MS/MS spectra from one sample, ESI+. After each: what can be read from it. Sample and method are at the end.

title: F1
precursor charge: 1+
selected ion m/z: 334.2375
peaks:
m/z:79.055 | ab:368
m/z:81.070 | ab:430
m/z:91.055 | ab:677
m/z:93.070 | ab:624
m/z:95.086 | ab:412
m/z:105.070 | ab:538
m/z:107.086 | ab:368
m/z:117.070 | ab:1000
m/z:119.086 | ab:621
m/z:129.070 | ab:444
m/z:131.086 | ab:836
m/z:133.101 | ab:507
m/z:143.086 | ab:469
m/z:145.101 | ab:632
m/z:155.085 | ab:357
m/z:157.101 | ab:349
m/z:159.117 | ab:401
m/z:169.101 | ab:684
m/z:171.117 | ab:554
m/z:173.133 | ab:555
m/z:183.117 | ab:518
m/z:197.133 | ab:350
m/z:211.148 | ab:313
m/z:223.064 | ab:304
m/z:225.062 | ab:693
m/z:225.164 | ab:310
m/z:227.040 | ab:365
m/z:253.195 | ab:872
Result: Ion C20H32NO3+, likely [M+NH4]+ of C20H28O3; structure open. Confidence 0.95. It comes off at 728 s.
Peaks:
225.164 C17H21+
183.117 C14H15+
173.133 C13H17+
171.117 C13H15+
169.101 C13H13+
159.117 C12H15+
157.101 C12H13+
155.085 C12H11+
143.086 C11H11+
131.086 C10H11+
129.070 C10H9+
119.086 C9H11+
117.070 C9H9+
107.086 C8H11+
105.070 C8H9+
95.086 C7H11+
93.070 C7H9+
91.055 C7H7+
81.070 C6H9+
79.055 C6H7+

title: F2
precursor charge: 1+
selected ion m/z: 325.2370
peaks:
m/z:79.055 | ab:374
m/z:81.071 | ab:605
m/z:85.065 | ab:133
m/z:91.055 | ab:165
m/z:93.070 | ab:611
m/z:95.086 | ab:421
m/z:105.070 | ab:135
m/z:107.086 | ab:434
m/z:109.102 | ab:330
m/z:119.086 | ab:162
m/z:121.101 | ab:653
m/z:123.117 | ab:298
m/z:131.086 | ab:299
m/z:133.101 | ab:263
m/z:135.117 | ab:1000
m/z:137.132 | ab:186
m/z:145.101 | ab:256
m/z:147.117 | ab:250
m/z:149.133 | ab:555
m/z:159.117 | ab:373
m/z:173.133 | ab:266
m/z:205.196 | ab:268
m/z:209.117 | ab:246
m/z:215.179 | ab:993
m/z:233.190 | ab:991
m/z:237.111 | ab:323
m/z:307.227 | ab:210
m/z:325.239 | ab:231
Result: Ion formula C19H33O4+; adduct and structure open. Confidence 1.00. It comes off at 679 s.
Peaks:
325.239 C19H33O4+ precursor
307.227 C19H31O3+ (loss of H2O)
233.190 C16H25O+ (loss of C3H8O3)
215.179 C16H23+
209.117 C12H17O3+
205.196 C15H25+
173.133 C13H17+
159.117 C12H15+
149.133 C11H17+
147.117 C11H15+
137.132 C10H17+
135.117 C10H15+
131.086 C10H11+
123.117 C9H15+
119.086 C9H11+
109.102 C8H13+
107.086 C8H11+
105.070 C8H9+
95.086 C7H11+
93.070 C7H9+
91.055 C7H7+
85.065 C5H9O+
81.071 C6H9+
79.055 C6H7+

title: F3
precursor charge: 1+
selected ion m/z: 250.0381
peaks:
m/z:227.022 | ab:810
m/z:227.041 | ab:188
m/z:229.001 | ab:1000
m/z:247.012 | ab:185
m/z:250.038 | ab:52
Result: Unassigned. It comes off at 736 s.

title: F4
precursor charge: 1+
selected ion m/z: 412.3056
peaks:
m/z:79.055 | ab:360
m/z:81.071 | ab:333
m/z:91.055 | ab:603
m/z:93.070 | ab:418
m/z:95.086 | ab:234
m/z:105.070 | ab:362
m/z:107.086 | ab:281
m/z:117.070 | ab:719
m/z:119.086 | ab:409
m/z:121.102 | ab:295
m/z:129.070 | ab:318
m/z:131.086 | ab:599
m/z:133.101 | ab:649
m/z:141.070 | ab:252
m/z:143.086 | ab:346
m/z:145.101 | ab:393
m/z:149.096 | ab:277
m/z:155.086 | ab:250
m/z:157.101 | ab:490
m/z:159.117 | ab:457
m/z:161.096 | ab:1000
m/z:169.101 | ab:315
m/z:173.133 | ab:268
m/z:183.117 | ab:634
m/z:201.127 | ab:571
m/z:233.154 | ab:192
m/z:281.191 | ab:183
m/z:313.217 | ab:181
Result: Ion formula C23H42NO5+; adduct and structure open. Confidence 0.97. It comes off at 740 s.
Peaks:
313.217 C21H29O2+ (loss of C2H13NO3)
281.191 C20H25O+
201.127 C14H17O+
183.117 C14H15+
173.133 C13H17+
169.101 C13H13+
161.096 C11H13O+
159.117 C12H15+
157.101 C12H13+
155.086 C12H11+
149.096 C10H13O+
143.086 C11H11+
141.070 C11H9+
131.086 C10H11+
129.070 C10H9+
119.086 C9H11+
117.070 C9H9+
107.086 C8H11+
105.070 C8H9+
95.086 C7H11+
93.070 C7H9+
91.055 C7H7+
81.071 C6H9+
79.055 C6H7+

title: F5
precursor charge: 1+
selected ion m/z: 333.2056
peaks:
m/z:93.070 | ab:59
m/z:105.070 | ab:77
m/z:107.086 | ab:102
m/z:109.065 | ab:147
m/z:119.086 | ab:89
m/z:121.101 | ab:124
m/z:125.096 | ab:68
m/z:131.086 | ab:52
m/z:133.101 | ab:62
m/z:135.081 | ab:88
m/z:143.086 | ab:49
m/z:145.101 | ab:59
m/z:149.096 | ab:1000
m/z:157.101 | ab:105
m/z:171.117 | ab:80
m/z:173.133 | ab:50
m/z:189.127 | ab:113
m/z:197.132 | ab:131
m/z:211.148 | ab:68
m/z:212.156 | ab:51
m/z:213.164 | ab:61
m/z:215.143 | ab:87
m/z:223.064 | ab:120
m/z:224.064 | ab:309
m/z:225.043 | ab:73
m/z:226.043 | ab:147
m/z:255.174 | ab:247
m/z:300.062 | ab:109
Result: Ion formula C20H29O4+; adduct and structure open. Confidence 1.00. It comes off at 679 s.
Peaks:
255.174 C18H23O+ (loss of C2H6O3)
215.143 C15H19O+
213.164 C16H21+
211.148 C16H19+
197.132 C15H17+
189.127 C13H17O+
173.133 C13H17+
171.117 C13H15+
157.101 C12H13+
149.096 C10H13O+
143.086 C11H11+
135.081 C9H11O+
131.086 C10H11+
125.096 C8H13O+
119.086 C9H11+
109.065 C7H9O+
107.086 C8H11+
105.070 C8H9+
93.070 C7H9+

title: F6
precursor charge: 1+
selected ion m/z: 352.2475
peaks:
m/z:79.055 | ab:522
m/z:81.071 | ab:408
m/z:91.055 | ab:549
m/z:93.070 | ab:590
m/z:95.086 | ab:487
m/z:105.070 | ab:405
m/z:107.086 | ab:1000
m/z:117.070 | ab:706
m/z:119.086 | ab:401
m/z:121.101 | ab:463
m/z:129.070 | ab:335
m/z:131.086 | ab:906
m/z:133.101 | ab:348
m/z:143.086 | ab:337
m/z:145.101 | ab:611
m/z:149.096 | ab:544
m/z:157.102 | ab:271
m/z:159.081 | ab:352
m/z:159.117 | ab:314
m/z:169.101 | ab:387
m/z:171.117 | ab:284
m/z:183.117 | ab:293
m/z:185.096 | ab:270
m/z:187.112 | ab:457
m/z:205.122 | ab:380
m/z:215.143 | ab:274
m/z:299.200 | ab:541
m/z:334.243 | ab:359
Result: Ion C20H34NO4+, likely [M+NH4]+ of C20H30O4; structure open. Confidence 0.96. It comes off at 676 s.
Peaks:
299.200 C20H27O2+ (loss of 2 H2O + NH3)
205.122 C13H17O2+
187.112 C13H15O+
185.096 C13H13O+
183.117 C14H15+
171.117 C13H15+
169.101 C13H13+
159.117 C12H15+
159.081 C11H11O+
157.102 C12H13+
149.096 C10H13O+
143.086 C11H11+
131.086 C10H11+
129.070 C10H9+
119.086 C9H11+
117.070 C9H9+
107.086 C8H11+
105.070 C8H9+
95.086 C7H11+
93.070 C7H9+
91.055 C7H7+
81.071 C6H9+
79.055 C6H7+

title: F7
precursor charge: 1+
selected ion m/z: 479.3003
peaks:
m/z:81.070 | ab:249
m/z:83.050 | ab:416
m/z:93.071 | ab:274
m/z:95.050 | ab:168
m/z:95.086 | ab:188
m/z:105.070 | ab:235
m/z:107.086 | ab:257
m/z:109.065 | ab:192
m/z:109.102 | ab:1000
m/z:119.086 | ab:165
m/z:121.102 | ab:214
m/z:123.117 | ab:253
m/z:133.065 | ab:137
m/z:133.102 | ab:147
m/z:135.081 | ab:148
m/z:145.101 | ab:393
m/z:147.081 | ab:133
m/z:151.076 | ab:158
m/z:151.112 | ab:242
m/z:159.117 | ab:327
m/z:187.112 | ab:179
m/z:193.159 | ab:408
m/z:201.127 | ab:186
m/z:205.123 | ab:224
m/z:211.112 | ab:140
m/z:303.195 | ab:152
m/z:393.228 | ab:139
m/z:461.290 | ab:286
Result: Ion formula C27H43O7+; adduct and structure open. Confidence 1.00. It comes off at 729 s.
Peaks:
461.290 C27H41O6+ (loss of H2O)
393.228 C22H33O6+ (loss of C5H10O)
303.195 C19H27O3+
211.112 C15H15O+
205.123 C13H17O2+
201.127 C14H17O+
193.159 C13H21O+
187.112 C13H15O+
159.117 C12H15+
151.112 C10H15O+
151.076 C9H11O2+
147.081 C10H11O+
135.081 C9H11O+
133.065 C9H9O+
123.117 C9H15+
119.086 C9H11+
109.102 C8H13+
109.065 C7H9O+
107.086 C8H11+
105.070 C8H9+
95.086 C7H11+
95.050 C6H7O+
93.071 C7H9+
83.050 C5H7O+
81.070 C6H9+

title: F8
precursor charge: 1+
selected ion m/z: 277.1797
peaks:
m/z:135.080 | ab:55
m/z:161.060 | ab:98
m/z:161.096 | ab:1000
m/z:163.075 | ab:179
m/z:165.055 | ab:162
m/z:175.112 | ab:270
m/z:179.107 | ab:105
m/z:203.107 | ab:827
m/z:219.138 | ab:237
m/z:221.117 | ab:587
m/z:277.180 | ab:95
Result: Ion formula C17H25O3+; adduct and structure open. Confidence 1.00. It comes off at 736 s.
Peaks:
277.180 C17H25O3+ precursor
221.117 C13H17O3+ (loss of C4H8)
219.138 C14H19O2+ (loss of C3H6O)
203.107 C13H15O2+ (loss of C4H10O)
179.107 C11H15O2+ (loss of C6H10O)
175.112 C12H15O+
165.055 C9H9O3+
163.075 C10H11O2+
161.096 C11H13O+
161.060 C10H9O2+
135.080 C9H11O+

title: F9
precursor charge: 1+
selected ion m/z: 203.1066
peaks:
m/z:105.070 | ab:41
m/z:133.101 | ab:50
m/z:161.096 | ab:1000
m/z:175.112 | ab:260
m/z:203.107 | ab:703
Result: Ion formula C13H15O2+; adduct and structure open. Confidence 1.00. It comes off at 736 s.
Peaks:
203.107 C13H15O2+ precursor
175.112 C12H15O+ (loss of CO)
161.096 C11H13O+ (loss of C2H2O)
105.070 C8H9+ (loss of C5H6O2)

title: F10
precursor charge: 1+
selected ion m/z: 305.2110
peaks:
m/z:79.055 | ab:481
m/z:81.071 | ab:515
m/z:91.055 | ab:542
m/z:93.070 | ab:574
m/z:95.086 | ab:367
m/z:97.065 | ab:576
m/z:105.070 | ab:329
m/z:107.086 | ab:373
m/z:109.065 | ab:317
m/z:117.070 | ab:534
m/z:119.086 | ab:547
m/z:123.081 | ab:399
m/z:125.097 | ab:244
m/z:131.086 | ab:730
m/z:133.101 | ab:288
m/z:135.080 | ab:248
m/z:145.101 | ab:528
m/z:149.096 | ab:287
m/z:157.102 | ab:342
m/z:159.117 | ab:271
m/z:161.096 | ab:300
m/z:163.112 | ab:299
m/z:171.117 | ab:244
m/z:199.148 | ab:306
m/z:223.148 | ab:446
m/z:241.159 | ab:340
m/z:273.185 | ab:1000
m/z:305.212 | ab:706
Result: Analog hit: FA 18:3;O2 | [M+H-H2O]+ | delta +12.0000 | +C. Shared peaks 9, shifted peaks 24. Ion formula C19H29O3+. The formula is firmer than the structure. It comes off at 754 s.
Peaks:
305.212 C19H29O3+ precursor
171.117 C13H15+
163.112 C11H15O+
161.096 C11H13O+
159.117 C12H15+
157.102 C12H13+
149.096 C10H13O+
135.080 C9H11O+
131.086 C10H11+
125.097 C8H13O+
123.081 C8H11O+
119.086 C9H11+
117.070 C9H9+
109.065 C7H9O+
107.086 C8H11+
105.070 C8H9+
97.065 C6H9O+
95.086 C7H11+
93.070 C7H9+
91.055 C7H7+
81.071 C6H9+
79.055 C6H7+

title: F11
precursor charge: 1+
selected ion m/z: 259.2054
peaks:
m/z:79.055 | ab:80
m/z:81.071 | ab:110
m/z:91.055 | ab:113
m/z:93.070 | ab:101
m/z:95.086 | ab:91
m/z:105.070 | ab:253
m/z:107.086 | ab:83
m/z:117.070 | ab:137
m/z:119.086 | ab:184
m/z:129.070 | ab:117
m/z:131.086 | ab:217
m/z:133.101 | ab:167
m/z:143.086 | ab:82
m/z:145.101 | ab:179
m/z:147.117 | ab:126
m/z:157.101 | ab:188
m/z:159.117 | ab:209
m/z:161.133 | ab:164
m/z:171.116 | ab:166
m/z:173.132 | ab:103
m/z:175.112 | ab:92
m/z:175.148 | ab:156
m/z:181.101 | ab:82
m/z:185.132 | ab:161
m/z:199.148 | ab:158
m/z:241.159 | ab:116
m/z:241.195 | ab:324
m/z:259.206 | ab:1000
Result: Ion formula C18H27O+; adduct and structure open. Likely class: Fatty Acyls. Confidence 1.00. It comes off at 698 s.
Peaks:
259.206 C18H27O+ precursor
241.195 C18H25+ (loss of H2O)
199.148 C15H19+ (loss of C3H8O)
185.132 C14H17+ (loss of C4H10O)
175.148 C13H19+ (loss of C5H8O)
175.112 C12H15O+ (loss of C6H12)
173.132 C13H17+ (loss of C5H10O)
171.116 C13H15+ (loss of C5H12O)
161.133 C12H17+ (loss of C6H10O)
159.117 C12H15+
157.101 C12H13+
147.117 C11H15+
143.086 C11H11+
131.086 C10H11+
129.070 C10H9+
119.086 C9H11+
117.070 C9H9+
107.086 C8H11+
105.070 C8H9+
95.086 C7H11+
93.070 C7H9+
91.055 C7H7+
81.071 C6H9+
79.055 C6H7+

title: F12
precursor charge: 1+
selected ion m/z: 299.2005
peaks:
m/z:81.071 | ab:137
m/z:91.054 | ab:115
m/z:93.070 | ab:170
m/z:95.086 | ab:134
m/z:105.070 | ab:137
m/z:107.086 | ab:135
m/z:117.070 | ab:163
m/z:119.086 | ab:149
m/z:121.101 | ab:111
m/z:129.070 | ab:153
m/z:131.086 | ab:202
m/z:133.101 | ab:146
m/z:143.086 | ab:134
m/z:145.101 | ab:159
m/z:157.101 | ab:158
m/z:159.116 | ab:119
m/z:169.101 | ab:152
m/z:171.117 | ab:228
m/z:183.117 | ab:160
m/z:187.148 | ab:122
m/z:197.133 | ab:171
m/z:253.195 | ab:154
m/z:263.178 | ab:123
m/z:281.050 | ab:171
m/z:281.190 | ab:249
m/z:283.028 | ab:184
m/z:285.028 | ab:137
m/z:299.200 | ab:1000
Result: Ion formula C20H27O2+; adduct and structure open. Confidence 1.00. It comes off at 719 s.
Peaks:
299.200 C20H27O2+ precursor
281.190 C20H25O+ (loss of H2O)
253.195 C19H25+ (loss of CH2O2)
197.133 C15H17+
187.148 C14H19+
183.117 C14H15+
171.117 C13H15+
169.101 C13H13+
159.116 C12H15+
157.101 C12H13+
143.086 C11H11+
131.086 C10H11+
129.070 C10H9+
119.086 C9H11+
117.070 C9H9+
107.086 C8H11+
105.070 C8H9+
95.086 C7H11+
93.070 C7H9+
91.054 C7H7+
81.071 C6H9+

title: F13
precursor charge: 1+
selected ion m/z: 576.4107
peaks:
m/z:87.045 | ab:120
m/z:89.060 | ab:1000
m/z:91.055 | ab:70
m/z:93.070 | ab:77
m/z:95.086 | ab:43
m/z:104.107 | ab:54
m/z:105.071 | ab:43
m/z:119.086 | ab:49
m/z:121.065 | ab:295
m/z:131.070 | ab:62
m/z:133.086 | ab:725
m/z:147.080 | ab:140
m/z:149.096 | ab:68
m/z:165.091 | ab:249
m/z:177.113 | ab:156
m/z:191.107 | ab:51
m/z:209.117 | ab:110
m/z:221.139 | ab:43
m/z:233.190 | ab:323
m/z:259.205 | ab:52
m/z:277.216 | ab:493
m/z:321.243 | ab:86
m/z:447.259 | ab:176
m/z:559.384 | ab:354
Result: Ion formula C30H58NO9+; adduct and structure open. Confidence 1.00. It comes off at 734 s.
Peaks:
559.384 C30H55O9+ (loss of NH3)
447.259 C22H39O9+
277.216 C18H29O2+
233.190 C16H25O+
221.139 C10H21O5+
209.117 C12H17O3+
191.107 C12H15O2+
177.113 C8H17O4+
165.091 C10H13O2+
149.096 C10H13O+
147.080 C10H11O+
131.070 C6H11O3+
121.065 C8H9O+
119.086 C9H11+
105.071 C8H9+
95.086 C7H11+
93.070 C7H9+
91.055 C7H7+
89.060 C4H9O2+
87.045 C4H7O2+

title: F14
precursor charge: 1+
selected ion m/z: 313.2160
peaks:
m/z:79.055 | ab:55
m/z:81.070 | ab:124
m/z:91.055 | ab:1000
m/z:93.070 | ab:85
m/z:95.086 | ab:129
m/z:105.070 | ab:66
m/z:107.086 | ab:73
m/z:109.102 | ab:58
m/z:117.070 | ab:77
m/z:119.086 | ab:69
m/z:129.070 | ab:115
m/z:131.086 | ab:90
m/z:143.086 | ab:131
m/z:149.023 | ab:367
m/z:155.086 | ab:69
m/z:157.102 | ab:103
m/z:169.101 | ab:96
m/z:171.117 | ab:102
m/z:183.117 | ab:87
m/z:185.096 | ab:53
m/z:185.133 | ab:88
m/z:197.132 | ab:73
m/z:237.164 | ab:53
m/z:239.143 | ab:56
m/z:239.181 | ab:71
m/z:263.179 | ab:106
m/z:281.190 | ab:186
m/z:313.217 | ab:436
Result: Ion formula C21H29O2+; adduct and structure open. Confidence 1.00. It comes off at 724 s.
Peaks:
313.217 C21H29O2+ precursor
239.181 C18H23+ (loss of C3H6O2)
239.143 C17H19O+ (loss of C4H10O)
237.164 C18H21+ (loss of C3H8O2)
197.132 C15H17+
185.133 C14H17+
185.096 C13H13O+
183.117 C14H15+
171.117 C13H15+
169.101 C13H13+
157.102 C12H13+
155.086 C12H11+
143.086 C11H11+
131.086 C10H11+
129.070 C10H9+
119.086 C9H11+
117.070 C9H9+
109.102 C8H13+
107.086 C8H11+
105.070 C8H9+
95.086 C7H11+
93.070 C7H9+
91.055 C7H7+
81.070 C6H9+
79.055 C6H7+

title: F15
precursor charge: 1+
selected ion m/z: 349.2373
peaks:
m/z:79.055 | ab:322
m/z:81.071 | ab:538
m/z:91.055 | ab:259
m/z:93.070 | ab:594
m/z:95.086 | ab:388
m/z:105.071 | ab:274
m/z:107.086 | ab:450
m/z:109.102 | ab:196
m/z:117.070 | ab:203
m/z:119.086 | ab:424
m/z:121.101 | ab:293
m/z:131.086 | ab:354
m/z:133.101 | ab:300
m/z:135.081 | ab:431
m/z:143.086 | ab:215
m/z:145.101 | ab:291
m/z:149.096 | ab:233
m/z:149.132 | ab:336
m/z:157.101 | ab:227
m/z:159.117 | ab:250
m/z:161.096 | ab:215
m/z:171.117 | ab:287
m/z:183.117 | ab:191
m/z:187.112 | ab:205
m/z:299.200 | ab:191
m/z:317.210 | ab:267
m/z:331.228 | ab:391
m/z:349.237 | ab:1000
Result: Level 3: related to the [M+H]+ ion of terpestacin, CC1=CCC2(C)C(=O)C(=O)C(=C(C)CO)C2CCC(C)C(O)CCC(C)=CCC1, with -C4H6 (-54.0470 Da). (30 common, 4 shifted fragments) Ion C21H33O4+, neutral C21H32O4. The formula is firmer than the structure. It comes off at 746 s.
Peaks:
349.237 C21H33O4+ precursor
331.228 C21H31O3+ (loss of H2O)
187.112 C13H15O+
171.117 C13H15+
161.096 C11H13O+
159.117 C12H15+
157.101 C12H13+
149.132 C11H17+
149.096 C10H13O+
143.086 C11H11+
135.081 C9H11O+
131.086 C10H11+
119.086 C9H11+
117.070 C9H9+
109.102 C8H13+
107.086 C8H11+
105.071 C8H9+
95.086 C7H11+
93.070 C7H9+
91.055 C7H7+
81.071 C6H9+
79.055 C6H7+

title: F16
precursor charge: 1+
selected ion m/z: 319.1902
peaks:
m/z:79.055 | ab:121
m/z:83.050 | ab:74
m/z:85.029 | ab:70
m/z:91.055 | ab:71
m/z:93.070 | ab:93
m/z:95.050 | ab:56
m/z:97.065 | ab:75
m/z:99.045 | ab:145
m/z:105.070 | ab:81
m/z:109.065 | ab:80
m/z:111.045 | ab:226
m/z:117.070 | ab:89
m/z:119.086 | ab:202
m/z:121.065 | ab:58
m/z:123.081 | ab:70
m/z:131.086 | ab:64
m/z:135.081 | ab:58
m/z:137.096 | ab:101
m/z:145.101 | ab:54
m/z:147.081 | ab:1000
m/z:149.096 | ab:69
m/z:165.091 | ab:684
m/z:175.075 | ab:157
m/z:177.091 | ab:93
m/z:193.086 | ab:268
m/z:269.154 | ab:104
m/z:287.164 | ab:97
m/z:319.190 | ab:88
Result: Ion formula C19H27O4+; adduct and structure open. Confidence 1.00. It comes off at 716 s.
Peaks:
319.190 C19H27O4+ precursor
287.164 C18H23O3+ (loss of CH4O)
269.154 C18H21O2+ (loss of CH6O2)
193.086 C11H13O3+
177.091 C11H13O2+
175.075 C11H11O2+
165.091 C10H13O2+
149.096 C10H13O+
147.081 C10H11O+
137.096 C9H13O+
135.081 C9H11O+
131.086 C10H11+
123.081 C8H11O+
121.065 C8H9O+
119.086 C9H11+
117.070 C9H9+
111.045 C6H7O2+
109.065 C7H9O+
105.070 C8H9+
99.045 C5H7O2+
97.065 C6H9O+
95.050 C6H7O+
93.070 C7H9+
91.055 C7H7+
85.029 C4H5O2+
83.050 C5H7O+
79.055 C6H7+

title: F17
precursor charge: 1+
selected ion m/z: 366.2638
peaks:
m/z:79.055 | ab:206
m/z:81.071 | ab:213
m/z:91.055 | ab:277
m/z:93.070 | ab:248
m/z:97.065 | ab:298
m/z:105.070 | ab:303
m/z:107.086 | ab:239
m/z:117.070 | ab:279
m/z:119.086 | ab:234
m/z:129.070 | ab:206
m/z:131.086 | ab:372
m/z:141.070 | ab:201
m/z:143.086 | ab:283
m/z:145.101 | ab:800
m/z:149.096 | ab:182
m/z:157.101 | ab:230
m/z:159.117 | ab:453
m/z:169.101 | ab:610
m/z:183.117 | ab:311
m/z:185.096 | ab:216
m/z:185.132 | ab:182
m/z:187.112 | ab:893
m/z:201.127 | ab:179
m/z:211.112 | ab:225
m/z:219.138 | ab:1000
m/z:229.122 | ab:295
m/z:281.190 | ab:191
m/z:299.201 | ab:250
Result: Ion formula C21H36NO4+; adduct and structure open. Confidence 0.98. It comes off at 718 s.
Peaks:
299.201 C20H27O2+ (loss of CH9NO2)
219.138 C14H19O2+
201.127 C14H17O+
187.112 C13H15O+
185.132 C14H17+
185.096 C13H13O+
183.117 C14H15+
169.101 C13H13+
159.117 C12H15+
157.101 C12H13+
149.096 C10H13O+
143.086 C11H11+
141.070 C11H9+
131.086 C10H11+
129.070 C10H9+
119.086 C9H11+
117.070 C9H9+
107.086 C8H11+
105.070 C8H9+
97.065 C6H9O+
93.070 C7H9+
91.055 C7H7+
81.071 C6H9+
79.055 C6H7+

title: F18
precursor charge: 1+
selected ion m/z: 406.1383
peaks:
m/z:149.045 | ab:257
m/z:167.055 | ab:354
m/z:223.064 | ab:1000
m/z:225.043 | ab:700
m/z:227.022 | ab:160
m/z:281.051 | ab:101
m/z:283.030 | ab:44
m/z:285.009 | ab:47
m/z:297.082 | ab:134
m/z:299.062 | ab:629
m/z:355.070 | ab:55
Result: Not annotated. It comes off at 733 s.

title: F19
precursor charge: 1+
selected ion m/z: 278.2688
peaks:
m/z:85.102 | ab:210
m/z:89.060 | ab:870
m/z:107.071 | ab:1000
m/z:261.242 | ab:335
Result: Ion C15H36NO3+, likely [M+NH4]+ of C15H32O3; structure open. Confidence 0.97. It comes off at 750 s.
Peaks:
261.242 C15H33O3+ (loss of NH3)
107.071 C4H11O3+
85.102 C6H13+
Structure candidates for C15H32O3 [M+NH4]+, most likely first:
2-(2-undecoxyethoxy)ethanol, CCCCCCCCCCCOCCOCCO 40%
2-[2-(9-methyldecoxy)ethoxy]ethanol, CC(C)CCCCCCCCOCCOCCO 5%
not listed 55%

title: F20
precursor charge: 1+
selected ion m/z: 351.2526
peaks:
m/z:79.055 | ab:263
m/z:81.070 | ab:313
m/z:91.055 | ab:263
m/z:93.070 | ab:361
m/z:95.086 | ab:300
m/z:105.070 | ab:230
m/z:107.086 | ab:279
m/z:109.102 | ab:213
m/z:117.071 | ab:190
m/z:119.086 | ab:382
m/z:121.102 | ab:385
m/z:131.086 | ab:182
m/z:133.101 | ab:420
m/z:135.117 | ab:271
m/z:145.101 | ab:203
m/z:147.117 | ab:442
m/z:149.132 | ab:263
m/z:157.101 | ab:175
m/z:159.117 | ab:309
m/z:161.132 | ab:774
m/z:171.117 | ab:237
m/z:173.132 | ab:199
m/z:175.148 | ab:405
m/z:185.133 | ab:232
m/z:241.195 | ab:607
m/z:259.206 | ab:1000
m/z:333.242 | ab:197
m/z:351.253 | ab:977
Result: Ion formula C21H35O4+; adduct and structure open. Confidence 1.00. It comes off at 694 s.
Peaks:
351.253 C21H35O4+ precursor
333.242 C21H33O3+ (loss of H2O)
259.206 C18H27O+ (loss of C3H8O3)
241.195 C18H25+
185.133 C14H17+
175.148 C13H19+
173.132 C13H17+
171.117 C13H15+
161.132 C12H17+
159.117 C12H15+
157.101 C12H13+
149.132 C11H17+
147.117 C11H15+
135.117 C10H15+
131.086 C10H11+
119.086 C9H11+
117.071 C9H9+
109.102 C8H13+
107.086 C8H11+
105.070 C8H9+
95.086 C7H11+
93.070 C7H9+
91.055 C7H7+
81.070 C6H9+
79.055 C6H7+

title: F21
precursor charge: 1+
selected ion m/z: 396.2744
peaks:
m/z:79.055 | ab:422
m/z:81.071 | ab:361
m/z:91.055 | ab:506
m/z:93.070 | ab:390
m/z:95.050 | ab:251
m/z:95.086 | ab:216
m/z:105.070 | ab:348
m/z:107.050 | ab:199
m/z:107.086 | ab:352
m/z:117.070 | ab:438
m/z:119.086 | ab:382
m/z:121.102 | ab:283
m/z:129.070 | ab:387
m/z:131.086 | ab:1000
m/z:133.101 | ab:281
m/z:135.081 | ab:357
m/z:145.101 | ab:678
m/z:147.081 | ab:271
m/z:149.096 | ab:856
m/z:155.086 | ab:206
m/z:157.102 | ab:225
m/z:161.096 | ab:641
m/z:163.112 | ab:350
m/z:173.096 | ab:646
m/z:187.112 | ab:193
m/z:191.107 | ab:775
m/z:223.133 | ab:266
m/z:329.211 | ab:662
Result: Ion C22H38NO5+, likely [M+NH4]+ of C22H34O5; structure open. Confidence 0.94. It comes off at 734 s.
Peaks:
223.133 C13H19O3+
191.107 C12H15O2+
187.112 C13H15O+
173.096 C12H13O+
163.112 C11H15O+
161.096 C11H13O+
157.102 C12H13+
155.086 C12H11+
149.096 C10H13O+
147.081 C10H11O+
135.081 C9H11O+
131.086 C10H11+
129.070 C10H9+
119.086 C9H11+
117.070 C9H9+
107.086 C8H11+
107.050 C7H7O+
105.070 C8H9+
95.086 C7H11+
95.050 C6H7O+
93.070 C7H9+
91.055 C7H7+
81.071 C6H9+
79.055 C6H7+

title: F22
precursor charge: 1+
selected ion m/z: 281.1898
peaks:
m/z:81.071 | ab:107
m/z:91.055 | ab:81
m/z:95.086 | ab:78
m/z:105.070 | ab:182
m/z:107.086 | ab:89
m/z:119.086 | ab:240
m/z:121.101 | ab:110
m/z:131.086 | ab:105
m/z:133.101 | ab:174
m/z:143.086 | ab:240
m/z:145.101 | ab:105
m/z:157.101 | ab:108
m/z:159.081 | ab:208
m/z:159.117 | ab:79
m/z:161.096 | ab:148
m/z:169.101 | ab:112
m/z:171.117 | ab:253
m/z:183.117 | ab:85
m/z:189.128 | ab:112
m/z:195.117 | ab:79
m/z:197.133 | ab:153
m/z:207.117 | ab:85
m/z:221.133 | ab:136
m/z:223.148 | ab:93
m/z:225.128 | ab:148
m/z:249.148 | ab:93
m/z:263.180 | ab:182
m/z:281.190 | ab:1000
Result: Ion formula C20H25O+; adduct and structure open. Confidence 1.00. It comes off at 722 s.
Peaks:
281.190 C20H25O+ precursor
263.180 C20H23+ (loss of H2O)
225.128 C16H17O+ (loss of C4H8)
223.148 C17H19+ (loss of C3H6O)
221.133 C17H17+ (loss of C3H8O)
207.117 C16H15+ (loss of C4H10O)
197.133 C15H17+ (loss of C5H8O)
195.117 C15H15+ (loss of C5H10O)
189.128 C13H17O+ (loss of C7H8)
183.117 C14H15+ (loss of C6H10O)
171.117 C13H15+
169.101 C13H13+
161.096 C11H13O+
159.117 C12H15+
159.081 C11H11O+
157.101 C12H13+
143.086 C11H11+
131.086 C10H11+
119.086 C9H11+
107.086 C8H11+
105.070 C8H9+
95.086 C7H11+
91.055 C7H7+
81.071 C6H9+

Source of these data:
Source given for the study: environmental samples
Acquired on: Q Exactive
Preparation in this study: Solid-phase extracted (PPL) seawater DOM; native spray infusion with or without metal mix (Fe) addition; Q Exactive.
Method: native electrospray, Q Exactive
Material: surface seawater DOM (PPL extract)
Setting: California Current Ecosystem surface seawater
Treatment: no metal added
Data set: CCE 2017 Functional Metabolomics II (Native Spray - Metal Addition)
